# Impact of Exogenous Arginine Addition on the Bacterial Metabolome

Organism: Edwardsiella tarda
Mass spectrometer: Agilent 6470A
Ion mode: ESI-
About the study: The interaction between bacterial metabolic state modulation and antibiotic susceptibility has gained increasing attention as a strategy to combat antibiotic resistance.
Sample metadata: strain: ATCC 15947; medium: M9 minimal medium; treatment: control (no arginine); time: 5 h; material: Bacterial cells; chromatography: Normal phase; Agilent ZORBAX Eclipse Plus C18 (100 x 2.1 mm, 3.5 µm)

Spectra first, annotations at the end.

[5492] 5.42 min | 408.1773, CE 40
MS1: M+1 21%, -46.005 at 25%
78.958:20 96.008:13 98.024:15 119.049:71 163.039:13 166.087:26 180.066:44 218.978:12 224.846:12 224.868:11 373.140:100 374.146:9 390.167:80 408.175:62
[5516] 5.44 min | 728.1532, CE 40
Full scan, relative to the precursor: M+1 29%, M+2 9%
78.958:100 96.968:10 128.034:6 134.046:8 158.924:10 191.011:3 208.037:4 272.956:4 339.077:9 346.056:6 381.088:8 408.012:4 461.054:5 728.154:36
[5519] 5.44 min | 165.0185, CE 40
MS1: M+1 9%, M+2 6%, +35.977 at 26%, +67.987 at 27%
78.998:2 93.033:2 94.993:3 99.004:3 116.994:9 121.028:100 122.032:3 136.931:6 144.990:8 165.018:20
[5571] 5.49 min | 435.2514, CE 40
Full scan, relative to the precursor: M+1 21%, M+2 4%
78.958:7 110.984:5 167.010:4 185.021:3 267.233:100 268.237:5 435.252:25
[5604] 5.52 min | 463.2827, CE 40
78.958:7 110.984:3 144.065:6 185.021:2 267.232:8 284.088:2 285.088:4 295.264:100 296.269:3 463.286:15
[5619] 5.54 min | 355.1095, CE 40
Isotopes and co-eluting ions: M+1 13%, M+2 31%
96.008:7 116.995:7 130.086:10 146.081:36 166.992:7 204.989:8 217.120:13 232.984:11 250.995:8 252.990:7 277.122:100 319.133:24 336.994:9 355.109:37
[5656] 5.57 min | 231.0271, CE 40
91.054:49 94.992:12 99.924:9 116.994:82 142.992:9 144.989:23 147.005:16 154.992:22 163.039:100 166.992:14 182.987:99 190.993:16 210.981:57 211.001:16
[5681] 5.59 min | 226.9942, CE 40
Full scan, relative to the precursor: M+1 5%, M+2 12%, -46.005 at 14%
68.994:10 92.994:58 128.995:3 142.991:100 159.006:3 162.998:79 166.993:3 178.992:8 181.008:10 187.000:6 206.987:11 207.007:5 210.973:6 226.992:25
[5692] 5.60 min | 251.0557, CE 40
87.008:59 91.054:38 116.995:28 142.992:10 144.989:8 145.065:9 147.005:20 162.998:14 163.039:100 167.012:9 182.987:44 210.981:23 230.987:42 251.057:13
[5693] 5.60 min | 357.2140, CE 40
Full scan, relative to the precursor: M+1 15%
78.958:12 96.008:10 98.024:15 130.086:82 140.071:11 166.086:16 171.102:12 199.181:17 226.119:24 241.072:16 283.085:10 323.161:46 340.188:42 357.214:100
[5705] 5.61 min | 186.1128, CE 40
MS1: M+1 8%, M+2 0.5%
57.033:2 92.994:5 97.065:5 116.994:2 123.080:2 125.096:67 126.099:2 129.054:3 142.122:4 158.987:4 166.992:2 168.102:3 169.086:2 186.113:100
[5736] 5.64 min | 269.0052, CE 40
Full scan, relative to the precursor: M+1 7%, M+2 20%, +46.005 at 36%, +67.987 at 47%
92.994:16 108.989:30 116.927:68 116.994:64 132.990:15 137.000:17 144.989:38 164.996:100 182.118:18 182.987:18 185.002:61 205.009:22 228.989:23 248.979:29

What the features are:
5492 (408.1773): Composition C19H26N3O7-; not identified further. Likely class: Polypeptides.
Assigned peaks: 408.175 = precursor; 390.167 = C19H24N3O6- (H2O lost); 373.140 = C19H21N2O6- (H2O + NH3 lost); 180.066 = C9H10NO3-; 166.087 = C9H12NO2-; 163.039 = C9H7O3-; 119.049 = C8H7O-; 98.024 = C4H4NO2-; 96.008 = C4H2NO2-
5516 (728.1532): Likely formula C23H37N7O14P2S ([M-H]-, ion C23H36N7O14P2S-). Likely class: Fatty Acyls.
Structure candidates for C23H37N7O14P2S [M-H]-, most likely first: 3'-dephospho-acetyl-coenzyme A, CC(=O)SCCNC(=O)CCNC(=O)C(O)C(C)(C)COP(=O)(O)OP(=O)(O)OCC1OC(n2cnc3c(N)ncnc32)C(O)C1O (0.43); something else (0.57)
Assigned peaks: 728.154 = precursor; 134.046 = C5H4N5-; 128.034 = C5H6NO3-; 96.968 = H2O4P-; 78.958 = O3P-
5519 (165.0185): Likely formula C8H6O4 ([M-H]-, ion C8H5O4-).
Structure candidates for C8H6O4 [M-H]-, most likely first: Terephthalic acid, O=C(O)c1ccc(C(=O)O)cc1 (0.27); something else (0.73)
Assigned peaks: 165.018 = precursor; 121.028 = C7H5O2- (CO2 lost)
5571 (435.2514): [M-H]- of LPA 18:1, C21H41O7P.
Assigned peaks: 435.252 = precursor; 267.233 = C17H31O2-; 167.010 = C4H8O5P-; 110.984 = CH4O4P-; 78.958 = O3P-
5604 (463.2827): Likely formula C23H45O7P ([M-H]-, ion C23H44O7P-). Likely class: Glycerophospholipids.
Assigned peaks: 295.264 = C19H35O2-; 267.232 = C17H31O2-; 78.958 = O3P-
5619 (355.1095): Likely formula C13H24N2O5S ([M+Cl]-, ion C13H24ClN2O5S-). Likely class: Carboxylic acids and derivatives. This ion alone may not settle the call.
Assigned peaks: 355.109 = precursor; 319.133 = C13H23N2O5S- (HCl lost); 277.122 = C11H21N2O4S- (C2H3ClO lost); 204.989 = C7H6ClO5-; 166.992 = C5H8ClO2S-; 146.081 = C6H12NO3-; 130.086 = C6H12NO2-; 96.008 = C4H2NO2-
5656 (231.0271): Composition C10H8NaO5-; not identified further. This ion alone may not settle the call.
Assigned peaks: 163.039 = C9H7O3- (CHNaO2 lost); 147.005 = C6H4NaO3- (C4H4O2 lost); 91.054 = C7H7-
5681 (226.9942): Composition C5H2F7O2-; not identified further.
Assigned peaks: 226.992 = precursor; 206.987 = C5HF6O2- (HF lost); 178.992 = C4HF6O- (CHFO lost); 162.998 = C4HF6- (CHFO2 lost); 142.991 = C4F5- (CH2F2O2 lost); 92.994 = C3F3-; 68.994 = CF3-
5692 (251.0557): Likely formula C12H12O6 ([M-H]-, ion C12H11O6-).
Assigned peaks: 251.057 = precursor; 163.039 = C9H7O3- (C3H4O3 lost); 145.065 = C10H9O-; 91.054 = C7H7-; 87.008 = C3H3O3-
5693 (357.2140): Composition C16H29N4O5-; not identified further. Likely class: Polypeptides.
Assigned peaks: 357.214 = precursor; 340.188 = C16H26N3O5- (NH3 lost); 226.119 = C10H16N3O3-; 199.181 = C11H23N2O-; 171.102 = C9H15O3-; 166.086 = C9H12NO2-; 140.071 = C7H10NO2-; 130.086 = C6H12NO2-; 98.024 = C4H4NO2-; 96.008 = C4H2NO2-
5705 (186.1128): Composition C9H16NO3-; not identified further.
Assigned peaks: 186.113 = precursor; 168.102 = C9H14NO2- (H2O lost); 142.122 = C8H16NO- (CO2 lost); 129.054 = C6H9O3- (C3H7N lost); 125.096 = C8H13O- (CH3NO2 lost); 97.065 = C6H9O- (C3H7NO2 lost)
5736 (269.0052): Composition C7H4F7O3-; not identified further.
Assigned peaks: 205.009 = C6H3F6O- (CHFO2 lost); 164.996 = C6HF4O-; 132.990 = C5F3O-; 116.994 = C5F3-; 108.989 = C3F3O-; 92.994 = C3F3-
